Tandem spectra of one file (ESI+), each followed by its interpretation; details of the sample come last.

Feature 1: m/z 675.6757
81.070 : 0.229 (C6H9+) | 83.086 : 0.324 (C6H11+) | 85.101 : 0.090 (C6H13+) | 95.085 : 0.262 (C7H11+) | 97.101 : 0.365 (C7H13+) | 100.075 : 0.111 (C5H10NO+) | 107.085 : 0.092 (C8H11+) | 109.101 : 0.172 (C8H13+) | 111.080 : 0.100 (C7H11O+) | 111.117 : 0.190 (C8H15+) | 114.091 : 0.131 (C6H12NO+) | 121.101 : 0.163 (C9H13+) | 123.117 : 0.105 (C9H15+) | 135.117 : 0.207 (C10H15+) | 149.132 : 0.144 (C11H17+) | 303.304 : 0.247 (C22H39+) | 321.314 : 0.337 (C22H41O+) | 338.341 : 1.000 (C22H44NO+)
Best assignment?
Composition C44H87N2O2+; not identified further. Class: Fatty Acyls. Confidence 0.99. Elutes at 6.2 min.

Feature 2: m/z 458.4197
97.065 : 0.046 (C6H9O+) | 121.101 : 0.091 (C9H13+) | 139.112 : 0.275 (C9H15O+) | 185.117 : 0.105 (C10H17O3+) | 190.033 : 0.095 | 203.127 : 1.000 (C10H19O4+) | 344.996 : 0.055
Identity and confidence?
Tentative composition C27H56NO4+. Class: Fatty Acyls. Confidence 0.81. Elutes at 6.4 min.

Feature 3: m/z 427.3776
81.070 : 0.075 (C6H9+) | 93.070 : 0.048 (C7H9+) | 95.085 : 0.033 | 97.065 : 0.035 | 97.101 : 0.046 (C7H13+) | 111.117 : 0.035 | 121.101 : 0.227 (C9H13+) | 139.112 : 0.396 (C9H15O+) | 149.096 : 0.044 (C10H13O+) | 157.122 : 0.021 | 167.107 : 0.025 | 185.117 : 0.126 (C10H17O3+) | 203.127 : 1.000 (C10H19O4+)
What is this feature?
C26H51O4+; most likely C26H50O4 as [M+H]+. No structure assigned. Class: Fatty Acyls. Confidence 0.99. Elutes at 6.4 min.
Possible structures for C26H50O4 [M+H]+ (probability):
bis (2ethylhexyl) sebacate, CCCCC(CC)COC(=O)CCCCCCCCC(=O)OCC(CC)CCCC 0.23
Dioctyl sebacate, CCCCCCCCOC(=O)CCCCCCCCC(=O)OCCCCCCCC 0.09
10-O-(2-ethylhexyl) 1-O-octyl decanedioate, CCCCCCCCOC(=O)CCCCCCCCC(=O)OCC(CC)CCCC 0.05
bis(6-methylheptyl) decanedioate, CC(C)CCCCCOC(=O)CCCCCCCCC(=O)OCCCCCC(C)C 0.04
something else 0.59

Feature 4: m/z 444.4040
81.070 : 0.066 (C6H9+) | 93.070 : 0.037 | 95.085 : 0.026 | 97.065 : 0.028 | 97.101 : 0.035 | 111.117 : 0.028 | 121.101 : 0.205 (C9H13+) | 139.112 : 0.372 (C9H15O+) | 149.096 : 0.042 (C10H13O+) | 157.122 : 0.022 | 167.107 : 0.020 | 185.117 : 0.140 (C10H17O3+) | 190.032 : 0.065 | 203.127 : 1.000 (C10H19O4+) | 208.042 : 0.027 | 426.209 : 0.027
What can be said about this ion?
C26H54NO4+; most likely C26H50O4 as [M+NH4]+. No structure assigned. Class: Fatty Acyls. Confidence 0.97. Elutes at 6.4 min.
Possible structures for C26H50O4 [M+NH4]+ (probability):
Dioctyl sebacate, CCCCCCCCOC(=O)CCCCCCCCC(=O)OCCCCCCCC 0.27
dioctan-3-yl decanedioate, CCCCCC(CC)OC(=O)CCCCCCCCC(=O)OC(CC)CCCCC 0.06
10-O-octan-3-yl 1-O-octyl decanedioate, CCCCCCCCOC(=O)CCCCCCCCC(=O)OC(CC)CCCCC 0.05
bis (2ethylhexyl) sebacate, CCCCC(CC)COC(=O)CCCCCCCCC(=O)OCC(CC)CCCC 0.05
dioctan-2-yl decanedioate, CCCCCCC(C)OC(=O)CCCCCCCCC(=O)OC(C)CCCCCC 0.04
something else 0.53

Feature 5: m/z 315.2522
81.070 : 0.046 (C6H9+) | 93.070 : 0.053 (C7H9+) | 97.065 : 0.043 (C6H9O+) | 97.101 : 0.050 (C7H13+) | 111.117 : 0.041 (C8H15+) | 121.101 : 0.317 (C9H13+ (loss of C9H22O4)) | 136.875 : 0.038 | 139.111 : 0.503 (C9H15O+ (loss of C9H20O3)) | 176.129 : 0.038 | 185.118 : 0.068 (C10H17O3+ (loss of C8H18O)) | 203.128 : 1.000 (C10H19O4+ (loss of C8H16)) | 256.272 : 0.042
Annotation?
Tentative: Dibutyl sebacate (C18H34O4, [M+H]+), CCCCOC(=O)CCCCCCCCC(=O)OCCCC, or a close isomer. Class: Lipids and lipid-like molecules > Fatty Acyls. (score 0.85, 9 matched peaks). Elutes at 6.4 min.

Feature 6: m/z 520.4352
85.101 : 0.022 | 107.049 : 0.049 (C7H7O+) | 121.065 : 0.023 | 135.044 : 0.063 (C8H7O2+) | 149.060 : 0.197 (C9H9O2+) | 177.054 : 1.000 (C10H9O3+) | 195.065 : 0.069 (C10H11O4+) | 205.123 : 0.024 | 213.076 : 0.049 | 233.117 : 0.112 (C14H17O3+)
Which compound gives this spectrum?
C32H58NO4+; most likely C32H54O4 as [M+NH4]+. No structure assigned. Confidence 0.93. Elutes at 6.9 min.

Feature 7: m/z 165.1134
83.060 : 0.737 (C4H7N2+ (loss of C4H6N2)) | 107.060 : 0.151 (C6H7N2+ (loss of C2H6N2)) | 122.071 : 0.024 | 123.091 : 0.076 (C7H11N2+ (loss of CH2N2)) | 124.076 : 0.046 | 124.087 : 0.236 (C6H10N3+ (loss of C2H3N)) | 125.071 : 0.022 | 147.092 : 0.042 | 148.087 : 0.618 (C8H10N3+ (loss of NH3)) | 165.113 : 1.000 (precursor)
Which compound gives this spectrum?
Composition C8H13N4+; not identified further. Confidence 1.00. Elutes at 7.6 min.

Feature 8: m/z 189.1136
107.060 : 0.044 (C6H7N2+ (loss of C4H6N2)) | 121.075 : 0.006 | 131.060 : 0.008 | 147.092 : 0.028 (C9H11N2+ (loss of CH2N2)) | 148.086 : 0.160 (C8H10N3+ (loss of C2H3N)) | 149.071 : 0.030 | 149.095 : 0.021 | 161.107 : 0.009 | 162.103 : 0.009 | 172.087 : 0.252 (C10H10N3+ (loss of NH3)) | 189.114 : 1.000 (precursor)
What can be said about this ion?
Composition C10H13N4+; not identified further. May be an in-source fragment. Confidence 1.00. Elutes at 7.7 min.

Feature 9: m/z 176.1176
94.065 : 0.016 (C6H8N+ (loss of C4H6N2)) | 107.966 : 0.010 | 108.081 : 0.005 (C7H10N+ (loss of C3H4N2)) | 110.084 : 0.006 | 118.086 : 0.011 | 133.076 : 0.017 (C8H9N2+ (loss of C2H5N)) | 134.071 : 0.020 (C7H8N3+ (loss of C3H6)) | 135.055 : 0.011 | 135.066 : 0.026 | 135.091 : 0.057 (C8H11N2+ (loss of C2H3N)) | 136.099 : 0.050 (C8H12N2+•) | 148.086 : 0.015 (C8H10N3+ (loss of C2H4)) | 149.107 : 0.013 (C9H13N2+ (loss of HCN)) | 159.066 : 0.048 | 159.091 : 0.023 (C10H11N2+ (loss of NH3)) | 161.094 : 0.027 (C9H11N3+•) | 176.118 : 1.000 (precursor)
Best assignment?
Composition C10H14N3+; not identified further. Confidence 0.95. Elutes at 7.7 min.

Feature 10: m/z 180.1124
96.080 : 0.030 (C6H10N+ (loss of C3H4N2O)) | 97.076 : 0.109 (C5H9N2+ (loss of C4H5NO)) | 109.076 : 0.029 (C6H9N2+ (loss of C3H5NO)) | 121.039 : 0.027 (C6H5N2O+ (loss of C3H9N)) | 121.076 : 0.164 (C7H9N2+ (loss of C2H5NO)) | 122.060 : 0.039 (C7H8NO+ (loss of C2H6N2)) | 124.087 : 0.073 (C6H10N3+ (loss of C3H4O)) | 125.082 : 0.031 | 135.091 : 0.064 (C8H11N2+ (loss of CH3NO)) | 136.087 : 0.029 (C7H10N3+ (loss of C2H4O)) | 137.107 : 0.044 (C8H13N2+ (loss of HNCO)) | 138.102 : 0.547 (C7H12N3+ (loss of C2H2O)) | 139.086 : 0.100 (C7H11N2O+ (loss of C2H3N)) | 139.097 : 0.052 | 162.102 : 0.118 (C9H12N3+ (loss of H2O)) | 163.086 : 0.135 (C9H11N2O+ (loss of NH3)) | 163.098 : 0.033 | 180.112 : 1.000 (precursor)
What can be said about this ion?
Tentative composition C9H14N3O+. Confidence 0.81. Elutes at 7.7 min.

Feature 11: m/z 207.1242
81.042 : 0.054 | 83.060 : 0.210 (C4H7N2+ (loss of C6H8N2O)) | 107.060 : 0.161 (C6H7N2+ (loss of C4H8N2O)) | 123.092 : 0.047 (C7H11N2+ (loss of C3H4N2O)) | 124.087 : 0.220 (C6H10N3+ (loss of C4H5NO)) | 125.071 : 0.091 (C6H9N2O+ (loss of C4H6N2)) | 136.087 : 0.043 (C7H10N3+ (loss of C3H5NO)) | 147.091 : 0.037 (C9H11N2+ (loss of CH4N2O)) | 148.087 : 0.665 (C8H10N3+ (loss of C2H5NO)) | 149.071 : 0.148 (C8H9N2O+ (loss of C2H6N2)) | 162.102 : 0.047 (C9H12N3+ (loss of CH3NO)) | 165.113 : 0.806 (C8H13N4+ (loss of C2H2O)) | 166.097 : 0.227 (C8H12N3O+ (loss of C2H3N)) | 167.082 : 0.055 | 179.129 : 0.037 (C9H15N4+ (loss of CO)) | 189.113 : 0.065 (C10H13N4+ (loss of H2O)) | 190.097 : 0.468 (C10H12N3O+ (loss of NH3)) | 207.124 : 1.000 (precursor)
Annotation?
Composition C10H15N4O+; not identified further. Confidence 1.00. Elutes at 7.7 min.

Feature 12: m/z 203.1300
107.061 : 0.006 | 121.076 : 0.032 (C7H9N2+ (loss of C4H6N2)) | 123.079 : 0.017 | 134.071 : 0.005 | 135.092 : 0.013 (C8H11N2+ (loss of C3H4N2)) | 145.076 : 0.029 (C9H9N2+ (loss of C2H6N2)) | 148.087 : 0.017 (C8H10N3+ (loss of C3H5N)) | 160.087 : 0.009 (C9H10N3+ (loss of C2H5N)) | 161.083 : 0.012 (C8H9N4+ (loss of C3H6)) | 161.107 : 0.036 (C10H13N2+ (loss of CH2N2)) | 162.065 : 0.009 | 162.102 : 0.114 (C9H12N3+ (loss of C2H3N)) | 163.087 : 0.027 | 163.110 : 0.033 (C9H13N3+•) | 175.124 : 0.010 | 176.119 : 0.013 (C10H14N3+ (loss of HCN)) | 186.102 : 0.167 (C11H12N3+ (loss of NH3)) | 203.130 : 1.000 (precursor)
What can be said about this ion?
Tentative composition C11H15N4+. Confidence 0.84. Elutes at 7.7 min.

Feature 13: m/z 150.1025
82.065 : 0.007 | 83.060 : 0.010 (C4H7N2+ (loss of C4H5N)) | 92.049 : 0.010 (C6H6N+ (loss of C2H6N2)) | 95.060 : 0.005 | 107.060 : 0.014 (C6H7N2+ (loss of C2H5N)) | 109.076 : 0.169 (C6H9N2+ (loss of C2H3N)) | 110.060 : 0.047 | 110.084 : 0.191 | 123.091 : 0.036 (C7H11N2+ (loss of HCN)) | 133.076 : 0.189 (C8H9N2+ (loss of NH3)) | 150.102 : 1.000 (precursor)
What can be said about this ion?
Composition C8H12N3+; not identified further. Confidence 1.00. Elutes at 7.7 min.

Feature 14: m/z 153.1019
83.060 : 0.024 (C4H7N2+ (loss of C4H6O)) | 84.056 : 0.024 | 89.002 : 0.053 | 94.065 : 0.066 (C6H8N+ (loss of C2H5NO)) | 95.049 : 0.027 (C6H7O+ (loss of C2H6N2)) | 95.060 : 0.054 (C5H7N2+ (loss of C3H6O)) | 109.076 : 0.035 (C6H9N2+ (loss of C2H4O)) | 110.084 : 0.069 | 111.066 : 0.101 | 111.092 : 0.261 (C6H11N2+ (loss of C2H2O)) | 112.076 : 0.145 (C6H10NO+ (loss of C2H3N)) | 112.087 : 0.036 | 112.112 : 0.030 | 125.082 : 0.047 | 125.107 : 0.033 (C7H13N2+ (loss of CO)) | 135.091 : 0.071 (C8H11N2+ (loss of H2O)) | 136.050 : 0.027 | 153.102 : 1.000 (precursor)
Identity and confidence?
Composition C8H13N2O+; not identified further. Confidence 0.96. Elutes at 7.7 min.

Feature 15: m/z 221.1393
90.976 : 0.133 | 110.071 : 0.035 (C5H8N3+ (loss of C6H9NO)) | 121.076 : 0.154 (C7H9N2+ (loss of C4H8N2O)) | 124.086 : 0.059 (C6H10N3+ (loss of C5H7NO)) | 136.087 : 0.048 (C7H10N3+ (loss of C4H7NO)) | 156.969 : 0.115 | 162.066 : 0.124 (C8H8N3O+ (loss of C3H9N)) | 162.102 : 0.784 (C9H12N3+ (loss of C2H5NO)) | 163.086 : 0.116 (C9H11N2O+ (loss of C2H6N2)) | 176.081 : 0.041 (C9H10N3O+ (loss of C2H7N)) | 176.118 : 0.063 (C10H14N3+ (loss of CH3NO)) | 179.092 : 0.058 (C8H11N4O+ (loss of C3H6)) | 179.128 : 0.170 (C9H15N4+ (loss of C2H2O)) | 180.112 : 0.185 (C9H14N3O+ (loss of C2H3N)) | 190.031 : 0.047 | 203.129 : 0.060 (C11H15N4+ (loss of H2O)) | 204.112 : 0.224 (C11H14N3O+ (loss of NH3)) | 221.141 : 1.000 (precursor)
Identity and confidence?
Composition C11H17N4O+; not identified further. This ion alone may not settle the call. Confidence 0.96. Elutes at 7.7 min.

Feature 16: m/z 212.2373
83.085 : 0.545 (C6H11+ (loss of C8H19N)) | 88.953 : 0.034 | 91.054 : 0.034 | 97.101 : 0.467 (C7H13+ (loss of C7H17N)) | 110.060 : 0.032 | 110.096 : 0.029 | 111.092 : 0.052 | 111.117 : 0.064 (C8H15+ (loss of C6H15N)) | 129.934 : 0.033 | 147.945 : 0.137 | 147.969 : 0.179 | 147.990 : 0.032 | 153.102 : 0.041 | 153.163 : 0.055 (C11H21+ (loss of C3H9N)) | 165.980 : 0.040 | 170.190 : 0.162 (C11H24N+ (loss of C3H6)) | 170.985 : 0.204 | 212.237 : 1.000 (precursor)
Annotation?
C14H30N+; most likely C14H29N as [M+H]+. No structure assigned. Confidence 0.90. Elutes at 7.7 min.
Possible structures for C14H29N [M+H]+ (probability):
tetradec-7-en-1-amine, CCCCCCC=CCCCCCCN 0.12
something else 0.88

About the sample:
Species: Pseudomonas
Acquired on: Q Exactive
Fraction: 20
Data set: Fractions Pseudomonas
Keywords: Bioactivity guided fractionation
